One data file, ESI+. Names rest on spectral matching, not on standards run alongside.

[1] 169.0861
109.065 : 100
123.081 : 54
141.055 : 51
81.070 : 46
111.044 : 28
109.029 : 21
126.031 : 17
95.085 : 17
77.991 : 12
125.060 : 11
Main product ions: 141.055 C7H9O3+, 123.081 C8H11O+, 109.065 C7H9O+, 81.070 C6H9+. Ion C9H13O3+, likely [M+H]+ of C9H12O3; structure open. Confidence 0.78. RT = 0.3 min.
Candidates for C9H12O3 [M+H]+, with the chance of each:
3-methyl-2-(3-oxobutyl)-2H-furan-5-one, CC(=O)CCC1OC(=O)C=C1C: 24%
CC(=O)CCC1=C(C)COC1=O (in silico): 8%
3,5-dimethyl-5-(2-oxopropyl)furan-2-one, CC(=O)CC1(C)C=C(C)C(=O)O1: 5%
2-(3-oxobutyl)cyclopentane-1,3-dione, CC(=O)CCC1C(=O)CCC1=O: 3%
something else: 60%

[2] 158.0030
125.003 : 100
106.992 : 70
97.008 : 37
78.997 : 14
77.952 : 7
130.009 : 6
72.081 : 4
Unassigned. RT = 1.9 min

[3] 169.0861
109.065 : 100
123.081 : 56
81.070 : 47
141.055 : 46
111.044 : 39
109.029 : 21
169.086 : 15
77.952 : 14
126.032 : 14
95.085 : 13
Ion C9H13O3+, likely [M+H]+ of C9H12O3; structure open. Confidence 0.79. RT = 2.1 min.
Candidates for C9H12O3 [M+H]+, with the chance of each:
3-methyl-2-(3-oxobutyl)-2H-furan-5-one, CC(=O)CCC1OC(=O)C=C1C: 24%
CC(=O)CCC1=C(C)COC1=O (in silico): 8%
3,5-dimethyl-5-(2-oxopropyl)furan-2-one, CC(=O)CC1(C)C=C(C)C(=O)O1: 5%
2-(3-oxobutyl)cyclopentane-1,3-dione, CC(=O)CCC1C(=O)CCC1=O: 3%
something else: 60%

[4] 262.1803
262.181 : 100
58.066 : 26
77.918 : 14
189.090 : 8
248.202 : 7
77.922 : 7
Fragment formulas: 189.090 C12H13O2+, 58.066 C3H8N+. Composition C16H24NO2+; not identified further. Confidence 0.94. RT = 3.1 min.
Candidates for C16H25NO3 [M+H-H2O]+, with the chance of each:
Axomadol, COc1cccc(C2(O)CC(O)CCC2CN(C)C)c1: 30%
something else: 70%

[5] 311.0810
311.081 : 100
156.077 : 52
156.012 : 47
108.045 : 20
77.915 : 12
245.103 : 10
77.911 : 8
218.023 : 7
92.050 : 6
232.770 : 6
Assigned ions: 245.103 C12H13N4O2+, 218.023 C6H8N3O4S+, 156.077 C6H10N3O2+, 156.012 C6H6NO2S+, 108.045 C6H6NO+. [M+H]+ of Sulfadimethoxine (C12H14N4O4S); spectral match. COc1cc(NS(=O)(=O)c2ccc(N)cc2)nc(OC)n1 The isomer Sulfadoxine (COc1ncnc(NS(=O)(=O)c2ccc(N)cc2)c1OC) fits about as well. RT = 3.3 min

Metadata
Acquired on: Q Exactive
Run type: blank
Dataset: Pharm vs Control Skin study
MassIVE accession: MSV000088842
